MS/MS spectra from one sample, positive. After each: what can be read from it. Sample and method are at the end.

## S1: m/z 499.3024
HIGH [over 25%]: 95.049 [C6H7O+], 97.064 [C6H9O+], 111.080 [C7H11O+], 123.079 [C8H11O+], 135.079 [C9H11O+], 139.074 [C8H11O2+], 165.090 [C10H13O2+], 189.126 [C13H17O+], 369.203 [C23H29O4+], 387.214 [C23H31O5+], 481.291 [C30H41O5+ (H2O lost)], 499.305 [C30H43O6+ precursor] | MID [5 to 25%]: 95.085 [C7H11+], 147.116 [C11H15+], 159.115 [C12H15+], 161.095 [C11H13O+], 175.111 [C12H15O+], 187.111 [C13H15O+]
Annotation: Ion formula C30H43O6+; adduct and structure open. Likely class: Steroids and steroid derivatives. RT = 190 s

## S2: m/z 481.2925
HIGH [over 25%]: 95.049 [C6H7O+], 123.080 [C8H11O+], 139.074 [C8H11O2+], 147.116 [C11H15+], 189.126 [C13H17O+], 481.292 [C30H41O5+ precursor] | MID [5 to 25%]: 97.064 [C6H9O+], 105.069 [C8H9+], 107.085 [C8H11+], 111.080 [C7H11O+], 133.100 [C10H13+], 145.100 [C11H13+], 159.116 [C12H15+], 165.090 [C10H13O2+], 171.116 [C13H15+], 175.111 [C12H15O+], 421.271 [C28H37O3+ (C2H4O2 lost)], 463.281 [C30H39O4+ (H2O lost)]
Annotation: Ion formula C30H41O5+; adduct and structure open. Likely class: Steroids and steroid derivatives. RT = 191 s

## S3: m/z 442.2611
HIGH [over 25%]: 85.028 [C4H5O2+], 97.028 [C5H5O2+], 115.038 [C5H7O3+], 127.038 [C6H7O3+], 133.049 [C5H9O4+], 145.049 [C6H9O4+] | MID [5 to 25%]: 109.028 [C6H5O2+], 163.059 [C6H11O5+], 223.059 [C11H11O5+], 241.070 [C11H13O6+], 259.079 | LOW [up to 5%]: 81.033, 87.044 [C4H7O2+], 91.038 [C3H7O3+], 99.044 [C5H7O2+], 157.049 [C7H9O4+], 277.086, 295.100
Annotation: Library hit: 2-octoxy-6-[[(2S,3R,4S,5R)-3,4,5-trihydroxyoxan-2-yl]oxymethyl]oxane-3,4,5-triol; C19H36O10; [M+NH4]+; CCCCCCCCOC1OC(COC2OCC(O)C(O)C2O)C(O)C(O)C1O. No standard was run, so an isomer is possible. Belongs to Lipids and lipid-like molecules / Fatty Acyls. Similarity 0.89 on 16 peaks. RT = 191 s

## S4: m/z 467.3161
HIGH [over 25%]: 109.064 [C7H9O+], 109.100 [C8H13+], 151.074 [C9H11O2+] | MID [5 to 25%]: 81.070 [C6H9+], 95.085 [C7H11+], 105.069 [C8H9+], 107.085 [C8H11+], 119.085 [C9H11+], 121.101 [C9H13+], 133.101 [C10H13+], 135.080 [C9H11O+], 145.101 [C11H13+], 147.116 [C11H15+], 149.096 [C10H13O+], 151.111 [C10H15O+], 159.116 [C12H15+], 189.127 [C13H17O+], 467.313 [C27H47O4S+ precursor]
Annotation: Ion formula probably C27H47O4S+. Likely class: Steroids and steroid derivatives. Possibly formed in the source. RT = 196 s

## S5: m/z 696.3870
HIGH [over 25%]: 234.132 [C10H20NO5+], 294.153 [C12H24NO7+], 481.292, 499.304 | MID [5 to 25%]: 87.044 [C4H7O2+], 104.070 [C4H10NO2+], 111.080 [C7H11O+], 123.080 [C8H11O+], 135.079 [C9H11O+], 137.095 [C9H13O+], 139.074 [C8H11O2+], 145.100 [C11H13+], 174.111 [C8H16NO3+], 187.111 [C13H15O+], 189.125 [C13H17O+], 190.143 [C9H20NO3+], 387.215 [C23H31O5+], 628.348
Annotation: Ion formula C36H58NO12+; adduct and structure open. RT = 199 s

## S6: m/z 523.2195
HIGH [over 25%]: 107.048 [C7H7O+], 130.064 [C9H8N+], 188.069 [C11H10NO2+], 294.111 [C18H16NO3+], 311.137 [C18H19N2O3+], 400.152 [C25H22NO4+] | MID [5 to 25%]: 234.090 [C16H12NO+], 417.178 [C25H25N2O4+] | LOW [up to 5%]: 146.059 [C9H8NO+], 205.095 [C11H13N2O2+], 236.106 [C16H14NO+], 248.104, 477.200
Annotation: C32H31N2O5+; most likely C32H30N2O5 as [M+H]+. No structure assigned. Likely class: Indoles and derivatives. RT = 201 s

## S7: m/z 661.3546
HIGH [over 25%]: 95.049 [C6H7O+], 97.064 [C6H9O+], 111.080 [C7H11O+], 123.080 [C8H11O+], 135.080 [C9H11O+], 137.095 [C9H13O+], 139.074 [C8H11O2+], 149.095 [C10H13O+], 159.116 [C12H15+], 161.095 [C11H13O+], 165.090 [C10H13O2+], 187.111 [C13H15O+], 643.344 [C36H51O10+ (H2O lost)] | MID [5 to 25%]: 109.101 [C8H13+], 171.116 [C13H15+], 175.111 [C12H15O+], 325.215 [C22H29O2+], 481.292 [C30H41O5+]
Annotation: Level 3: related to the [M+H-H2O]+ ion of 3-Epi-Isocucurbitacin D, CC(C)(O)C=CC(=O)C(C)(O)C1C(O)CC2(C)C3CC=C4C(CC(=O)C(O)C4(C)C)C3(C)C(=O)CC12C, with +C6H10O5 (+162.0528 Da). That gives C36H53O11+. Most simply a hexose added (glycoside), position undetermined. The link is tentative. RT = 205 s

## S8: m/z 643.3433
HIGH [over 25%]: 95.049 [C6H7O+], 97.028 [C5H5O2+], 97.064 [C6H9O+], 111.080 [C7H11O+], 135.080 [C9H11O+], 149.095 [C10H13O+], 161.095 [C11H13O+], 175.111 [C12H15O+], 189.126 [C13H17O+], 325.214 [C22H29O2+], 625.333 [C36H49O9+ (H2O lost)] | MID [5 to 25%]: 107.085 [C8H11+], 119.085 [C9H11+], 123.079 [C8H11O+], 159.116 [C12H15+], 187.110 [C13H15O+], 463.282 [C30H39O4+], 481.292 [C30H41O5+]
Annotation: Ion formula C36H51O10+; adduct and structure open. Likely class: Steroids and steroid derivatives. RT = 206 s

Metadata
Organism: Cucumis melo
Instrument: Q Exactive
Material: seed radicle
Treatment: TasA
Project: Bacterized roots 3 (missing samples)
Accession: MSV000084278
